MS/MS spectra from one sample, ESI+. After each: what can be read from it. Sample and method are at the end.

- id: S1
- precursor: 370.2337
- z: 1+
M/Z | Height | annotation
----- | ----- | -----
70.0620 | 19 | 
70.0654 | 141 | C4H8N+
72.0811 | 91 | C4H10N+
84.0808 | 36 | C5H10N+
86.0966 | 178 | C5H12N+
95.0603 | 52 | C5H7N2+
110.0712 | 432 | C5H8N3+
112.0868 | 26 | C5H10N3+
120.0806 | 131 | C8H10N+
126.0915 | 26 | C7H12NO+
156.0764 | 250 | C6H10N3O2+
324.2280 | 210 | C17H30N3O3+
353.2456 | 21 | 
370.2327 | 999 | precursor
END
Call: Best ion formula, uncertain: C18H32N3O5+. Elutes at 2.6 min.

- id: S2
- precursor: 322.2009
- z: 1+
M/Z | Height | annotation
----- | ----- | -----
55.0547 | 67 | C4H7+
59.0496 | 10 | 
83.0492 | 38 | C5H7O+
84.0808 | 8 | 
86.0964 | 16 | C5H12N+
101.0597 | 147 | C5H9O2+
106.0652 | 9 | 
108.0806 | 12 | C7H10N+
124.0757 | 76 | C7H10NO+
136.0755 | 30 | C8H10NO+
164.0706 | 269 | C9H10NO2+
176.1431 | 20 | C12H18N+
182.0812 | 226 | C9H12NO3+
196.0969 | 42 | C10H14NO3+
204.1383 | 284 | C13H18NO+
205.1418 | 14 | 
222.1489 | 256 | C13H20NO2+
223.1520 | 14 | 
322.2008 | 999 | precursor
END
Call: Ion formula C18H28NO4+; adduct and structure open. Elutes at 2.8 min.

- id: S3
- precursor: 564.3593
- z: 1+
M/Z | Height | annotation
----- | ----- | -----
70.0655 | 108 | 
72.0810 | 31 | 
86.0965 | 110 | 
87.0441 | 110 | C4H7O2+
89.0597 | 999 | C4H9O2+
131.0702 | 25 | 
132.8403 | 24 | 
133.0859 | 683 | C6H13O3+
177.1122 | 203 | C8H17O4+
215.1397 | 43 | 
279.8800 | 28 | 
351.8690 | 25 | 
417.8056 | 28 | 
447.6741 | 27 | 
459.9124 | 28 | 
547.3318 | 56 | C24H51O13+
END
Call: Ion formula C24H54NO13+; adduct and structure open. Likely class: Organooxygen compounds. Elutes at 3.0 min.

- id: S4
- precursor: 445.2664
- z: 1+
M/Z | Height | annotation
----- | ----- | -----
69.0702 | 34 | 
70.0655 | 216 | C4H8N+
72.0811 | 342 | C4H10N+
84.0448 | 30 | 
84.0810 | 151 | C5H10N+
86.0965 | 999 | C5H12N+
90.9866 | 30 | 
105.8648 | 32 | 
120.0803 | 51 | C8H10N+
128.8434 | 39 | 
129.1022 | 76 | C6H13N2O+
132.1021 | 81 | C6H14NO2+
137.9573 | 32 | 
185.1291 | 41 | C9H17N2O2+
200.1035 | 36 | 
203.1391 | 82 | C9H19N2O3+
215.1389 | 178 | C10H19N2O3+
228.1436 | 44 | 
243.1335 | 272 | C11H19N2O4+
282.0546 | 35 | 
314.1707 | 38 | 
399.6644 | 35 | 
405.2245 | 584 | 
END
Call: Likely formula C20H36N4O7 ([M+H]+, ion C20H37N4O7+). Elutes at 2.6 min.

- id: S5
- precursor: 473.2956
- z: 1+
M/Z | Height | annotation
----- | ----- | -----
70.0655 | 285 | C4H8N+
72.0810 | 257 | C4H10N+
84.0808 | 130 | C5H10N+
86.0965 | 999 | C5H12N+
102.0549 | 49 | C4H8NO2+
115.9110 | 34 | 
129.1023 | 49 | C6H13N2O+
132.1023 | 29 | 
173.1286 | 35 | 
183.1144 | 42 | 
185.1650 | 63 | C10H21N2O+
197.1282 | 31 | 
201.1232 | 50 | C9H17N2O3+
215.1390 | 131 | C10H19N2O3+
229.1181 | 50 | C10H17N2O4+
231.1699 | 154 | C11H23N2O3+
237.1242 | 36 | 
242.1500 | 47 | C11H20N3O3+
243.1328 | 306 | 
247.1101 | 104 | C16H13N3+•
259.1882 | 33 | 
273.7207 | 33 | 
275.0881 | 61 | C10H15N2O7+
331.1319 | 38 | 
398.1334 | 79 | 
473.2887 | 41 | 
END
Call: Likely formula C22H40N4O7 ([M+H]+, ion C22H41N4O7+). Elutes at 2.9 min.

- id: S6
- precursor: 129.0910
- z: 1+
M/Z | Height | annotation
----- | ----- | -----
55.0182 | 38 | 
55.0547 | 564 | C4H7+
67.0546 | 21 | 
69.0702 | 437 | C5H9+
83.0856 | 999 | C6H11+
84.0811 | 32 | 
84.0889 | 34 | 
86.0064 | 51 | 
87.0805 | 27 | 
88.9526 | 40 | 
97.0076 | 95 | 
111.0805 | 91 | C7H11O+
111.9682 | 20 | 
120.0235 | 27 | 
129.0909 | 44 | precursor
END
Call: Likely formula C7H12O2 ([M+H]+, ion C7H13O2+). Likely class: Lactones. Elutes at 2.6 min.
Possible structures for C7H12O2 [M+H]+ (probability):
  CCC1CCCC(=O)O1 (0.04)
  4-butan-2-yloxetan-2-one, CCC(C)C1CC(=O)O1 (0.04)
  CC1CCC(=O)OC1C (0.04)
  none of these (0.88)

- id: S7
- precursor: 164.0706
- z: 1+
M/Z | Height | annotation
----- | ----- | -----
80.9453 | 71 | 
84.9598 | 36 | 
100.0242 | 46 | 
116.9661 | 239 | 
136.0757 | 999 | C8H10NO+
137.0789 | 34 | 
139.9821 | 375 | 
140.0299 | 250 | 
140.0701 | 29 | 
140.9823 | 57 | 
141.9782 | 79 | 
164.0706 | 342 | precursor
END
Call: Ion formula C9H10NO2+; adduct and structure open. Another ion of the same compound would help confirm this. Elutes at 2.8 min.

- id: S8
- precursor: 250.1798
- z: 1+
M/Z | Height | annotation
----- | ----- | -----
55.0548 | 65 | C4H7+
59.0496 | 179 | C3H7O+
72.9244 | 31 | 
81.0700 | 53 | C6H9+
83.0492 | 44 | C5H7O+
84.0808 | 70 | C5H10N+
86.0966 | 71 | C5H12N+
91.9319 | 28 | 
101.0597 | 180 | C5H9O2+
150.1277 | 501 | C10H16N+
151.1319 | 32 | 
208.9424 | 41 | 
226.9557 | 48 | 
230.9916 | 30 | 
250.1800 | 999 | precursor
END
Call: Ion formula C15H24NO2+; adduct and structure open. Elutes at 2.8 min.

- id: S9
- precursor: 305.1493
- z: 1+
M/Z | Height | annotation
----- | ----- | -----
84.0810 | 27 | 
86.0965 | 26 | 
124.0752 | 23 | 
126.0914 | 24 | 
136.0757 | 271 | C8H10NO+
152.0705 | 76 | C8H10NO2+
164.0706 | 999 | C9H10NO2+
180.1018 | 375 | C10H14NO2+
182.0810 | 164 | C9H12NO3+
287.1383 | 33 | 
END
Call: Ion formula C16H21N2O4+; adduct and structure open. Likely class: Pyridines and derivatives. Elutes at 2.9 min.

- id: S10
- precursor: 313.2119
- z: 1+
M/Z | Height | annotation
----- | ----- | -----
54.0235 | 18 | 
70.0653 | 103 | C4H8N+
72.0812 | 29 | C4H10N+
81.0698 | 23 | C6H9+
84.0808 | 36 | C5H10N+
84.9597 | 21 | 
86.0966 | 140 | C5H12N+
95.0857 | 22 | C7H11+
110.0710 | 30 | 
116.0711 | 37 | C5H10NO2+
120.0810 | 28 | C8H10N+
121.0649 | 23 | C8H9O+
129.1019 | 37 | C6H13N2O+
210.9221 | 23 | 
211.9012 | 25 | 
294.3461 | 23 | 
295.2045 | 26 | 
308.7233 | 23 | 
313.2124 | 999 | precursor
END
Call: Ion formula C16H29N2O4+; adduct and structure open. Elutes at 2.7 min.

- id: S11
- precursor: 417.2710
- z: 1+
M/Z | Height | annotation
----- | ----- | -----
70.0655 | 190 | C4H8N+
72.0811 | 298 | C4H10N+
84.0809 | 27 | 
86.0965 | 999 | C5H12N+
89.0597 | 25 | 
113.0706 | 26 | 
116.0709 | 23 | 
120.0808 | 48 | C8H10N+
129.1020 | 31 | 
133.0864 | 23 | 
143.1176 | 63 | C7H15N2O+
145.0970 | 52 | C6H13N2O2+
155.0819 | 61 | C7H11N2O2+
159.1130 | 83 | C7H15N2O2+
173.0922 | 67 | C7H13N2O3+
187.1080 | 72 | C8H15N2O3+
187.1441 | 56 | C9H19N2O2+
229.1548 | 84 | C11H21N2O3+
231.1707 | 47 | C11H23N2O3+
245.1863 | 142 | C12H25N2O3+
268.1652 | 84 | C13H22N3O3+
286.1759 | 22 | 
END
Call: Likely formula C19H36N4O6 ([M+H]+, ion C19H37N4O6+). Likely class: Polypeptides. Elutes at 2.7 min.
Possible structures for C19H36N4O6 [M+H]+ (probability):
  CCC(C)C(NC(=O)C(CC(C)C)NC(=O)C(NC(=O)C(C)N)C(C)O)C(=O)O (in silico) (0.07)
  CCC(C)C(NC(=O)C(NC(=O)C(C)N)C(C)O)C(=O)NC(CC(C)C)C(=O)O (in silico) (0.04)
  CCC(C)C(NC(=O)C(NC(=O)C(NC(=O)C(C)N)C(C)O)C(C)CC)C(=O)O (in silico) (0.03)
  none of these (0.86)

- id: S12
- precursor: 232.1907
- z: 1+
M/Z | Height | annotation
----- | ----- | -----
55.0547 | 131 | C4H7+
61.9004 | 14 | 
72.0811 | 660 | C4H10N+
73.0845 | 21 | 
74.0599 | 19 | 
83.0493 | 19 | 
84.0808 | 149 | C5H10N+
86.0965 | 266 | C5H12N+
87.0996 | 17 | 
88.0759 | 27 | C4H10NO+
97.1014 | 19 | 
100.0756 | 72 | C5H10NO+
101.0595 | 157 | C5H9O2+
112.0756 | 357 | C6H10NO+
114.1280 | 132 | C7H16N+
130.0862 | 81 | C6H12NO2+
132.1018 | 38 | C6H14NO2+
146.1459 | 16 | 
185.1638 | 14 | 
196.1694 | 185 | C12H22NO+
208.9551 | 17 | 
214.1803 | 348 | C12H24NO2+
232.1907 | 999 | precursor
END
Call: Likely formula C12H25NO3 ([M+H]+, ion C12H26NO3+). Elutes at 2.6 min.

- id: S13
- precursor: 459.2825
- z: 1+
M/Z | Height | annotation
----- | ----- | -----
64.0361 | 42 | 
70.0654 | 185 | C4H8N+
72.0811 | 999 | C4H10N+
84.0810 | 109 | C5H10N+
86.0964 | 786 | C5H12N+
89.0598 | 355 | C4H9O2+
110.0714 | 62 | C5H8N3+
120.0810 | 61 | C8H10N+
129.1018 | 78 | C6H13N2O+
132.1020 | 58 | C6H14NO2+
133.0860 | 217 | C6H13O3+
171.1493 | 93 | C9H19N2O+
172.9679 | 60 | 
189.1709 | 47 | C8H21N4O+
197.1284 | 50 | C10H17N2O2+
199.1451 | 57 | 
201.1235 | 403 | C9H17N2O3+
229.1185 | 497 | C10H17N2O4+
230.1198 | 63 | 
231.1713 | 239 | 
243.1332 | 241 | C11H19N2O4+
END
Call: Ion formula C21H39N4O7+; adduct and structure open. Likely class: Polypeptides. Elutes at 2.7 min.

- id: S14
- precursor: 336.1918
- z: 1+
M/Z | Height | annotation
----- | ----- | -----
70.0655 | 28 | 
84.0808 | 49 | C5H10N+
86.0965 | 664 | C5H12N+
120.0808 | 515 | C8H10N+
143.1179 | 999 | C7H15N2O+
166.0863 | 346 | C9H12NO2+
171.1127 | 165 | C8H15N2O2+
177.1024 | 72 | C10H13N2O+
210.1121 | 49 | C11H16NO3+
285.1230 | 24 | 
END
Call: Likely formula C17H25N3O4 ([M+H]+, ion C17H26N3O4+). Elutes at 3.0 min.
Possible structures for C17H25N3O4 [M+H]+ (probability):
  Gly-Leu-Phe, CC(C)CC(NC(=O)CN)C(=O)NC(Cc1ccccc1)C(=O)O (0.20)
  Leu-Gly-Phe, CC(C)CC(N)C(=O)NCC(=O)NC(Cc1ccccc1)C(=O)O (0.05)
  Val-Ala-Phe, CC(NC(=O)C(N)C(C)C)C(=O)NC(Cc1ccccc1)C(=O)O (0.04)
  none of these (0.71)

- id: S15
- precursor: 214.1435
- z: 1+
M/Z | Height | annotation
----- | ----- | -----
50.9048 | 27 | 
55.0547 | 211 | C4H7+
70.0654 | 50 | C4H8N+
71.0496 | 46 | C4H7O+
72.0810 | 59 | C4H10N+
75.0104 | 36 | 
83.0857 | 454 | C6H11+
86.0602 | 45 | C4H8NO+
86.0966 | 188 | C5H12N+
88.0757 | 175 | C4H10NO+
97.0651 | 57 | C6H9O+
107.0857 | 66 | C8H11+
109.1020 | 39 | 
112.0751 | 52 | C6H10NO+
126.0914 | 999 | C7H12NO+
133.1014 | 58 | C10H13+
143.0393 | 41 | 
151.1124 | 185 | C10H15O+
196.1330 | 161 | C11H18NO2+
214.1434 | 74 | precursor
END
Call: Ion formula C11H20NO3+; adduct and structure open. Elutes at 2.7 min.

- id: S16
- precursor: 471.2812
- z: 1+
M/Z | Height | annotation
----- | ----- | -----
57.0525 | 29 | 
70.0654 | 388 | C4H8N+
72.0810 | 63 | C4H10N+
81.0701 | 28 | 
84.0444 | 44 | C4H6NO+
84.0809 | 51 | C5H10N+
86.0965 | 999 | C5H12N+
101.0709 | 61 | C4H9N2O+
116.0706 | 352 | C5H10NO2+
129.1025 | 39 | 
171.1138 | 29 | 
194.0519 | 35 | 
197.1273 | 34 | 
199.1809 | 29 | 
215.1387 | 350 | C10H19N2O3+
229.1547 | 436 | C11H21N2O3+
242.1504 | 53 | C11H20N3O3+
243.1334 | 747 | C11H19N2O4+
327.9071 | 34 | 
355.2370 | 33 | 
356.2188 | 61 | C17H30N3O5+
369.0907 | 37 | 
471.2773 | 54 | precursor
END
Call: Likely formula C22H38N4O7 ([M+H]+, ion C22H39N4O7+). Elutes at 3.0 min.

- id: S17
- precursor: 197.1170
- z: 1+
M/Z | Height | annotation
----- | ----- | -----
55.0546 | 45 | C4H7+
67.0547 | 270 | C5H7+
69.0701 | 80 | C5H9+
71.0494 | 63 | C4H7O+
79.0543 | 64 | C6H7+
81.0698 | 112 | C6H9+
83.0491 | 71 | C5H7O+
83.0854 | 52 | C6H11+
91.0542 | 382 | C7H7+
93.0700 | 238 | C7H9+
95.0491 | 80 | C6H7O+
105.0698 | 314 | C8H9+
107.0853 | 306 | C8H11+
109.1010 | 462 | C8H13+
113.0596 | 285 | C6H9O2+
113.9635 | 227 | 
119.0855 | 132 | C9H11+
121.0285 | 59 | 
123.1166 | 83 | C9H15+
124.0758 | 304 | 
126.9548 | 120 | 
131.9745 | 216 | 
133.1011 | 999 | C10H13+
137.0961 | 129 | C9H13O+
143.0857 | 75 | C11H11+
151.1121 | 418 | C10H15O+
151.9611 | 69 | 
161.0962 | 317 | C11H13O+
174.9857 | 82 | 
179.1071 | 120 | C11H15O2+
197.1160 | 274 | precursor
END
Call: Ion formula C11H17O3+; adduct and structure open. Elutes at 2.9 min.

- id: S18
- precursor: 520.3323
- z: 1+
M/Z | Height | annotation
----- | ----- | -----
70.0654 | 79 | 
86.0966 | 45 | 
87.0440 | 78 | C4H7O2+
89.0597 | 999 | C4H9O2+
133.0859 | 615 | C6H13O3+
177.1122 | 200 | C8H17O4+
221.1386 | 32 | 
503.3050 | 90 | C22H47O12+
END
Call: Ion formula C22H50NO12+; adduct and structure open. Likely class: Organooxygen compounds. Elutes at 2.9 min.

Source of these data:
Organism or sample type: Rattus norvegicus
Mass spectrometer: maXis
Sample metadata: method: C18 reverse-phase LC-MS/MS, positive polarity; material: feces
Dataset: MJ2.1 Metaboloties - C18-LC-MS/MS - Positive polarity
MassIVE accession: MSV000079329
